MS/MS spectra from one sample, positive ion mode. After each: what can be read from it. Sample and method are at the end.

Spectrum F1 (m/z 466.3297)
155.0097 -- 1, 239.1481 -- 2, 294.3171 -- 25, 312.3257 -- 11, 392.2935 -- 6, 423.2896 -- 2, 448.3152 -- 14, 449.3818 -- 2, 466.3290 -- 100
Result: Likely formula C23H48NO6P ([M+H]+, ion C23H49NO6P+). RT 177 s.
Peaks: 466.3290 precursor; 423.2896 C21H44O6P+ loss of C2H5N; 392.2935 C20H43NO4P+ loss of C3H6O2; 312.3257 C20H42NO+; 294.3171 C20H40N+; 155.0097 C3H8O5P+

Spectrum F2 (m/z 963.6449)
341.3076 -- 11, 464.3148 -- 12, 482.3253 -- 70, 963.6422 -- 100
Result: Ion formula C46H97N2O14P2+; adduct and structure open. Likely class: Glycerophospholipids. RT 155 s.

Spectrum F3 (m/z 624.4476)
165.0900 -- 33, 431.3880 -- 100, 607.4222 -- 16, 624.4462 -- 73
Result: Likely formula C35H58O8 ([M+NH4]+, ion C35H62NO8+). RT 188 s.
Peaks: 624.4462 precursor; 607.4222 C35H59O8+ loss of NH3; 431.3880 C29H51O2+; 165.0900 C10H13O2+
Ranked candidates for C35H58O8 [M+NH4]+: 0.23 Cc1c(C)c2c(c(C)c1OC1OC(C(=O)O)C(O)C(O)C1O)CCC(C)(CCCC(C)CCCC(C)CCCC(C)C)O2 (in silico); 0.77 something else

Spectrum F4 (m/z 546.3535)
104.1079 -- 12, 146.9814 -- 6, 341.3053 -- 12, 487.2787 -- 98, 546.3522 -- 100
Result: C26H54NO7P, seen as [M+Na]+: LPC 18:0. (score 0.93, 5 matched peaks). RT 144 s.
Peaks: 546.3522 precursor; 487.2787 C23H45NaO7P+ loss of C3H9N; 341.3053 C21H41O3+; 146.9814 C2H5NaO4P+; 104.1079 C5H14NO+

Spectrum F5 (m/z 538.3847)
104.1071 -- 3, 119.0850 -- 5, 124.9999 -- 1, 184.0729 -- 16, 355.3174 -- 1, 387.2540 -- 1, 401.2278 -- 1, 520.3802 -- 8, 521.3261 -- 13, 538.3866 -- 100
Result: LPC 19:0, C27H56NO7P, [M+H]+; lysophosphatidylcholine by its class-specific fragments. Branching and the place of the chain on the backbone are not determined. RT 163 s.
Peaks: 538.3866 precursor; 184.0729 C5H15NO4P+; 124.9999 C2H6O4P+; 119.0850 C9H11+; 104.1071 C5H14NO+

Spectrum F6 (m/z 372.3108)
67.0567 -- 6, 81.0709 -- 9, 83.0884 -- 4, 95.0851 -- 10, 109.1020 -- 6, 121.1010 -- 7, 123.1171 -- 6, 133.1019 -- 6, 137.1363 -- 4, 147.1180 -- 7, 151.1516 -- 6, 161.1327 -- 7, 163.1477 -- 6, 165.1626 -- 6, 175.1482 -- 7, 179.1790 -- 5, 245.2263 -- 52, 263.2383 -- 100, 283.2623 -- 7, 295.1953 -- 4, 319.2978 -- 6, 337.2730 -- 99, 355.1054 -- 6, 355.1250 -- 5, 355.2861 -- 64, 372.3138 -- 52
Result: Ion formula C21H42NO4+; adduct and structure open. Likely class: Fatty Acyls. RT 136 s.
Peaks: 372.3138 precursor; 355.2861 C21H39O4+ loss of NH3; 337.2730 C21H37O3+ loss of H2O + NH3; 283.2623 C18H35O2+ loss of C3H7NO2; 263.2383 C18H31O+; 245.2263 C18H29+; 179.1790 C13H23+; 175.1482 C13H19+; 163.1477 C12H19+; 161.1327 C12H17+; 147.1180 C11H15+; 133.1019 C10H13+; 123.1171 C9H15+; 121.1010 C9H13+; 109.1020 C8H13+; 95.0851 C7H11+; 81.0709 C6H9+

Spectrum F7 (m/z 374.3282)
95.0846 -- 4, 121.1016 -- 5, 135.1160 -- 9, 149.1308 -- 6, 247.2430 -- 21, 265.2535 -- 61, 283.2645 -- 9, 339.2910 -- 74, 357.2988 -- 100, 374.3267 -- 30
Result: Lipid MG 18:1 (C21H40O4, [M+NH4]+); chains and positions are not fixed. RT 174 s.
Peaks: 374.3267 precursor; 357.2988 C21H41O4+ loss of NH3; 339.2910 C21H39O3+ loss of H2O + NH3; 283.2645 C18H35O2+ loss of C3H9NO2; 265.2535 C18H33O+; 247.2430 C18H31+; 135.1160 C10H15+; 121.1016 C9H13+; 95.0846 C7H11+

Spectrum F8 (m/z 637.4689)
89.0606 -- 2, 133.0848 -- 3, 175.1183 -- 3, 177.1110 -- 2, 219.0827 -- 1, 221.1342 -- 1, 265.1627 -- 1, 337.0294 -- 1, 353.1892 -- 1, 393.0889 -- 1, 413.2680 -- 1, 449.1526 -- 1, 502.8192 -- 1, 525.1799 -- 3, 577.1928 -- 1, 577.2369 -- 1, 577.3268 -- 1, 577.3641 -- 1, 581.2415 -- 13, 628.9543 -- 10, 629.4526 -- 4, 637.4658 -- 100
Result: Unknown. RT 215 s.

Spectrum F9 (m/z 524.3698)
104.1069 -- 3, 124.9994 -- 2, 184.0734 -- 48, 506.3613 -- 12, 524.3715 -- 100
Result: Lipid: LPC 18:0 (C26H54NO7P, [M+H]+). RT 137 s.
Peaks: 524.3715 precursor; 506.3613 C26H53NO6P+ loss of H2O; 184.0734 C5H15NO4P+; 124.9994 C2H6O4P+; 104.1069 C5H14NO+

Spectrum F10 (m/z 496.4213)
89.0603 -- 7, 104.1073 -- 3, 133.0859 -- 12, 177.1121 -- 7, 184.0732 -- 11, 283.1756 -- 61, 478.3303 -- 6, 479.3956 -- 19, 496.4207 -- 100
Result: Likely formula C26H54O7 ([M+NH4]+, ion C26H58NO7+). RT 143 s.
Peaks: 496.4207 precursor; 479.3956 C26H55O7+ loss of NH3; 283.1756 C12H27O7+
Ranked candidates for C26H54O7 [M+NH4]+: 0.48 3,6,9,12,15,18-Hexaoxadotriacontan-1-ol, CCCCCCCCCCCCCCOCCOCCOCCOCCOCCOCCO; 0.05 CCCCCCCCCCCCC(C)OCCOCCOCCOCCOCCOCCO (in silico); 0.47 something else

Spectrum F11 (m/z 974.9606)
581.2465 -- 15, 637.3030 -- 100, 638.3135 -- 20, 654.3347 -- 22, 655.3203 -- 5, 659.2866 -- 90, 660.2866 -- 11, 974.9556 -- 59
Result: Not annotated. RT 162 s.

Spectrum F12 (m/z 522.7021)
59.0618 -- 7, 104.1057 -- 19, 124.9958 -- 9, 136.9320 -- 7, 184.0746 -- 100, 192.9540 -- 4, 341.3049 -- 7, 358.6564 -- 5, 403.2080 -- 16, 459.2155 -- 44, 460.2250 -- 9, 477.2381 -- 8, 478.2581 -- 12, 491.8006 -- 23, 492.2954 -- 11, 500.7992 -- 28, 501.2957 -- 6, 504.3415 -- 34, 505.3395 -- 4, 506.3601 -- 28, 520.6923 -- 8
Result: No annotation. RT 143 s.

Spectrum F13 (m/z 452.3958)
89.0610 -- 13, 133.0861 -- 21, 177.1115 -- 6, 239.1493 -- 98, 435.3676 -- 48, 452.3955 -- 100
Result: Likely formula C24H50O6 ([M+NH4]+, ion C24H54NO6+). Likely class: Organooxygen compounds. RT 153 s.
Peaks: 452.3955 precursor; 435.3676 C24H51O6+ loss of NH3; 239.1493 C10H23O6+
Ranked candidates for C24H50O6 [M+NH4]+: 0.43 CCCCCCCCCCCCCCOCCOCCOCCOCCOCCO; 0.05 CCCCCCCCCCCCC(C)OCCOCCOCCOCCOCCO (in silico); 0.52 something else

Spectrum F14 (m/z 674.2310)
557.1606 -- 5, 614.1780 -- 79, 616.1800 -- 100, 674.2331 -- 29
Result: No annotation. RT 177 s.

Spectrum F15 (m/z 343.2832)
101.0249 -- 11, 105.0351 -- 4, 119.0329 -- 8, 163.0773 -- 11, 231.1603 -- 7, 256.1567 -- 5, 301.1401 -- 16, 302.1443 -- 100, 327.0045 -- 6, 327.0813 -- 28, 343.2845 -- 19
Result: Unassigned. RT 219 s.

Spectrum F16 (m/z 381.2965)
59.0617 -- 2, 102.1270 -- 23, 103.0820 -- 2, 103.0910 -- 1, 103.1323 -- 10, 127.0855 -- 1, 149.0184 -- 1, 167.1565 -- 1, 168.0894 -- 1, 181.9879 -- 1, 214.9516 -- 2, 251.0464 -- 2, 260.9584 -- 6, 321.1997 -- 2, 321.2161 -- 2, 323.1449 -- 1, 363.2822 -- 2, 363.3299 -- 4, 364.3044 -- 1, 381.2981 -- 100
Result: No confident match or formula. RT 186 s.

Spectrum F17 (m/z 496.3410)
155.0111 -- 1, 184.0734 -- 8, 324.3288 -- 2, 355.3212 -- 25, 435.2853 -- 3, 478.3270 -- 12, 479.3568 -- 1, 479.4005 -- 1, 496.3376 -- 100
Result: Ion formula C24H51NO7P+; adduct and structure open. RT 177 s.
Peaks: 496.3376 precursor; 478.3270 C24H49NO6P+ loss of H2O; 435.2853 C22H44O6P+ loss of C2H7NO; 355.3212 C22H43O3+; 184.0734 C5H15NO4P+; 155.0111 C3H8O5P+

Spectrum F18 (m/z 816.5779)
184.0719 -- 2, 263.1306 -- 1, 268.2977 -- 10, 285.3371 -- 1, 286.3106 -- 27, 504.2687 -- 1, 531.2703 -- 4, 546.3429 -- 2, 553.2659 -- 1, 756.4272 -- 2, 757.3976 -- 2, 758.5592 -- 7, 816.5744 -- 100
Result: Unknown. RT 134 s.

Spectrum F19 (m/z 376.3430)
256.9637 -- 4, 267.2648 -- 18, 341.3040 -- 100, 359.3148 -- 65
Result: Likely formula C21H42O4 ([M+NH4]+, ion C21H46NO4+). RT 224 s.
Peaks: 359.3148 C21H43O4+ loss of NH3; 341.3040 C21H41O3+ loss of H2O + NH3

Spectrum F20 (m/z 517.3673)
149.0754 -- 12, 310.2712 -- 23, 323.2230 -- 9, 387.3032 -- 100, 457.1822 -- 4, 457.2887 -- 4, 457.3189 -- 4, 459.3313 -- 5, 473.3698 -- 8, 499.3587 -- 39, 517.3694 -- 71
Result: Likely formula C27H52N2O5S ([M+H]+, ion C27H53N2O5S+). RT 191 s.
Peaks: 517.3694 precursor; 499.3587 C27H51N2O4S+ loss of H2O; 149.0754 C5H13N2OS+
Ranked candidates for C27H52N2O5S [M+H]+: 0.17 CCCCCCCCCCCCCCCC(=O)SCCNC(=O)CCNC(=O)C(O)C(C)(C)CO (in silico); 0.83 something else

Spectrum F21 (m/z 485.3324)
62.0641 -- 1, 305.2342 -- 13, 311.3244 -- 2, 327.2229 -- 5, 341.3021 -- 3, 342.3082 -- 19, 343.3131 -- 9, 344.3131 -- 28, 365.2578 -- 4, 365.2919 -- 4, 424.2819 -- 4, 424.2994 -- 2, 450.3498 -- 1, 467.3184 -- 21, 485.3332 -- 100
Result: No confident match or formula. RT 153 s.

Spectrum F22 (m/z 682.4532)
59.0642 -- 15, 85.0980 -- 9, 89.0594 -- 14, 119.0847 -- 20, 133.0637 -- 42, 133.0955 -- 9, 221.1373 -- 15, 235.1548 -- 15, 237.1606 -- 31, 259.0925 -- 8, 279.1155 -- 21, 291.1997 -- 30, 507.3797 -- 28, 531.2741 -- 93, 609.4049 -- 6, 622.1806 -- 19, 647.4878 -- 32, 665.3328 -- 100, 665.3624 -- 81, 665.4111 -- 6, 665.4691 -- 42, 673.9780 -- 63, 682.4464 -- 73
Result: No annotation. RT 208 s.

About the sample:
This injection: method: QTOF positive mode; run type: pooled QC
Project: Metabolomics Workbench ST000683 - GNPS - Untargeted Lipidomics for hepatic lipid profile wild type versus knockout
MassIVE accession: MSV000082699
